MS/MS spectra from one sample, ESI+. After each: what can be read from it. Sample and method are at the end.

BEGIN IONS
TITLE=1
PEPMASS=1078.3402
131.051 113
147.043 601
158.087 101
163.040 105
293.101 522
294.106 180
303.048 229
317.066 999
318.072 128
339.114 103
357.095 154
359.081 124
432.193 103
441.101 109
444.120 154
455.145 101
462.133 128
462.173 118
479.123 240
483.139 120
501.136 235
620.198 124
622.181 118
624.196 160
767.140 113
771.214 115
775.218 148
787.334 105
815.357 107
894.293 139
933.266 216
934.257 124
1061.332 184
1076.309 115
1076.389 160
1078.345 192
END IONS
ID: No annotation. It comes off at 282 s.

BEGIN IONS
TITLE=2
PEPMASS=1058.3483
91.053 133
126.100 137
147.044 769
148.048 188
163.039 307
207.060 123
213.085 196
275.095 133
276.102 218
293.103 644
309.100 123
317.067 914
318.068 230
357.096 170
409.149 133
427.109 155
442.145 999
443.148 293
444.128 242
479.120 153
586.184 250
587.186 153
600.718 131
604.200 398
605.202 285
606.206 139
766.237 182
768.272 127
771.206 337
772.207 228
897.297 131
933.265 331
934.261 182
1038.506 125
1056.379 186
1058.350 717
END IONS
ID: Not annotated. It comes off at 285 s.

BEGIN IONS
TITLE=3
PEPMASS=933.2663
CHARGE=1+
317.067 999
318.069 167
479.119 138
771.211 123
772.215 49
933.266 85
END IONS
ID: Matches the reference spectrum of Petunidin-3-coumaroyl rutinoside-5-glucoside. Formula C43H49O23, ion [M]+, structure COc1cc(-c2[o+]c3cc(O)cc(OC4OC(CO)C(O)C(O)C4O)c3cc2OC2OC(COC3OC(C)C(OC(=O)C=Cc4ccc(O)cc4)C(O)C3O)C(O)C(O)C2O)cc(O)c1O. No standard was run, so an isomer is possible. Co-elutes with scan 1, which gives this ion as a fragment: possibly formed in the source. It comes off at 286 s.

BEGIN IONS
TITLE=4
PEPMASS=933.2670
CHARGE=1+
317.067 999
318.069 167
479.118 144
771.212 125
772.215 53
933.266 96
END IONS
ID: Putatively Petunidin-3-coumaroyl rutinoside-5-glucoside (C43H49O23, [M]+): COc1cc(-c2[o+]c3cc(O)cc(OC4OC(CO)C(O)C(O)C4O)c3cc2OC2OC(COC3OC(C)C(OC(=O)C=Cc4ccc(O)cc4)C(O)C3O)C(O)C(O)C2O)cc(O)c1O Isomers are not excluded. Compound class: Phenylpropanoids and polyketides > Flavonoids. May be an in-source fragment of scan 2. It comes off at 287 s.

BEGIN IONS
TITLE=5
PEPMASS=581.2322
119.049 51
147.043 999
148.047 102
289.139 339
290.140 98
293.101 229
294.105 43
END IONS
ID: No annotation. It comes off at 288 s.

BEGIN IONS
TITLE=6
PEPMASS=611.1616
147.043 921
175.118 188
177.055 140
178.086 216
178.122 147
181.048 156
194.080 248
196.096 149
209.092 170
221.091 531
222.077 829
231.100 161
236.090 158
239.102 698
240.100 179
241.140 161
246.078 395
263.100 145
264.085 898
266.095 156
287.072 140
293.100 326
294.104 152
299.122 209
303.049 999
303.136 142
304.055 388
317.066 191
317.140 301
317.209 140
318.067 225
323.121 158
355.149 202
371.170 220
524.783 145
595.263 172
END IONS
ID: Unknown. It comes off at 295 s.

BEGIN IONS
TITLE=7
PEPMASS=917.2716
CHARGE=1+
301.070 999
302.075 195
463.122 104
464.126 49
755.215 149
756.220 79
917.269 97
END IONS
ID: [M]+ of C43H49O22; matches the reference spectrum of OCC1OC(Oc2cccc3[o+]c(-c4cc(O)c(O)c(OC)c4)c(OC4OC(COC5OC(C)C(OC(=O)C=Cc6ccc(O)cc6)C(O)C5O)C(O)C(O)C4O)cc23)C(O)C(O)C1O. Regioisomers cannot be ruled out by MS2. It comes off at 298 s.

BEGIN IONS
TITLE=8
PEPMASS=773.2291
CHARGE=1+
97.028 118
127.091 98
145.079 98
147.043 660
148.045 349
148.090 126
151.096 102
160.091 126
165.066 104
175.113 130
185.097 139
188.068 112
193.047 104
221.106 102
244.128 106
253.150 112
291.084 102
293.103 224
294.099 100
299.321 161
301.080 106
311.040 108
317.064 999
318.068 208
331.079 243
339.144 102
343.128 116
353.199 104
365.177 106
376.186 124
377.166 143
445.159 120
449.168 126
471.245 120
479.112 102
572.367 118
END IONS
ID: Composition C37H41O18+; not identified further. Estimated probability 0.92. It comes off at 298 s.

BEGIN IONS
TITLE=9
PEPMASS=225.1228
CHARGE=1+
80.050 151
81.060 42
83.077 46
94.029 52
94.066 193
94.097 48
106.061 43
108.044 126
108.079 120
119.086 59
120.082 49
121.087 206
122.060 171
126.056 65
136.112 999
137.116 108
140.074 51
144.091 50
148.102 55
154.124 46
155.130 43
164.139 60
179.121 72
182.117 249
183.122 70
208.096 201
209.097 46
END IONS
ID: C11H17N2O3+; most likely C11H16N2O3 as [M+H]+. No structure assigned. Likely class: Carboxylic acids and derivatives. Estimated probability 0.94. It comes off at 303 s.

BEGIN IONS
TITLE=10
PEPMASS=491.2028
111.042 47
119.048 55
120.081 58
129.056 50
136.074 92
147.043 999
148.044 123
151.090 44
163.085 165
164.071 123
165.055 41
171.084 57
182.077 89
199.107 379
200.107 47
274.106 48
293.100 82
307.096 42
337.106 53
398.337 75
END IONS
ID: Not annotated. It comes off at 317 s.

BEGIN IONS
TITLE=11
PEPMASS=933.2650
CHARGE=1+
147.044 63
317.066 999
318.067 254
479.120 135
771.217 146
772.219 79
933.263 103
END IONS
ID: Level 2: Petunidin-3-coumaroyl rutinoside-5-glucoside | C43H49O23 | [M]+ | COc1cc(-c2[o+]c3cc(O)cc(OC4OC(CO)C(O)C(O)C4O)c3cc2OC2OC(COC3OC(C)C(OC(=O)C=Cc4ccc(O)cc4)C(O)C3O)C(O)C(O)C2O)cc(O)c1O No standard was run, so an isomer is possible. It comes off at 320 s.

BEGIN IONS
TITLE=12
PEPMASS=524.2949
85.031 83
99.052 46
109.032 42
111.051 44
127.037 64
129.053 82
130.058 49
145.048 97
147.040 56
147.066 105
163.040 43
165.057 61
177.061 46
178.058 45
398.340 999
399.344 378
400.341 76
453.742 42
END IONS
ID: Unassigned. It comes off at 333 s.

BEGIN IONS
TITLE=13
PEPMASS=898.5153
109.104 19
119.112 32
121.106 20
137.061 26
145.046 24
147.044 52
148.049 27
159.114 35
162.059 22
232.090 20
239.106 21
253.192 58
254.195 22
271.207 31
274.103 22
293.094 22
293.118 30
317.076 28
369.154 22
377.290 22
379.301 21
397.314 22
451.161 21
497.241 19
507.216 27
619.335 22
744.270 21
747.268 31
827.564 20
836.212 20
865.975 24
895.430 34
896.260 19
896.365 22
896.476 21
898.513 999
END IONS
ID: No confident match or formula. It comes off at 336 s.

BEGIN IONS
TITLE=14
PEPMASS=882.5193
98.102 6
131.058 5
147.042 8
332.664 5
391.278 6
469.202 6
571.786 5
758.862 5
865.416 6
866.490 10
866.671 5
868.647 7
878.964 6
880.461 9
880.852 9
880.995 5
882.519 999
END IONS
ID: Unassigned. It comes off at 337 s.

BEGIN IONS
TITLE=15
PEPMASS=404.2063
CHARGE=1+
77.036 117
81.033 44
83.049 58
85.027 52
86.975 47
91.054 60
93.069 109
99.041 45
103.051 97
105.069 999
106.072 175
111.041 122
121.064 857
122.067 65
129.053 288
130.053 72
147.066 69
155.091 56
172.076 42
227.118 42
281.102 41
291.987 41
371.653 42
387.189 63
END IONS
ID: C22H30NO6+; most likely C22H26O6 as [M+NH4]+. No structure assigned. Estimated probability 0.90. It comes off at 438 s.
Structure candidates for C22H26O6 [M+NH4]+, most likely first: 0.47 Cc1ccc(C2OC3COC(c4ccc(C)cc4)OC3C(C(O)CO)O2)cc1; 0.09 Cc1ccc(C2OCC(C(O)C(O)C3COC(c4ccc(C)cc4)O3)O2)cc1; 0.04 Cc1ccccc1C1OC2COC(c3ccccc3C)OC2C(C(O)CO)O1; 0.03 Cc1ccc(C2OCC(C3OC(c4ccc(C)cc4)OC3C(O)CO)O2)cc1; 0.37 none of these

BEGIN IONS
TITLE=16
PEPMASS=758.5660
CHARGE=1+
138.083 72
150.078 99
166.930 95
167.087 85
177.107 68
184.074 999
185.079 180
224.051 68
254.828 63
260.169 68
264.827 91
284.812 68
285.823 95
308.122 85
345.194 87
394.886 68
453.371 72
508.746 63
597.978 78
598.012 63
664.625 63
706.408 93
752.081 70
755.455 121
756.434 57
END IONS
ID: phosphatidylcholine; PC 34:2; C42H80NO8P; [M+H]+. Only the total of carbons and double bonds is known. It comes off at 706 s.

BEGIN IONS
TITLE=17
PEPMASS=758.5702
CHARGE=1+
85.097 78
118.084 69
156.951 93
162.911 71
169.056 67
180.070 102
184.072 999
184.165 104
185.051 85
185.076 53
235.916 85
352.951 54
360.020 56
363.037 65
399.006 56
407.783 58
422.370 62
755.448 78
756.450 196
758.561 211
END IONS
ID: phosphatidylcholine; PC 34:2; C42H80NO8P; [M+H]+. It comes off at 710 s.

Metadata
Sample origin: Solanum tuberosum
Instrument: maXis Impact
Material: potato tuber
Method: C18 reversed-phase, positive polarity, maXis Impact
Flesh color: Purple
Strain: Purple Majesty
Treatment: Chips
Project: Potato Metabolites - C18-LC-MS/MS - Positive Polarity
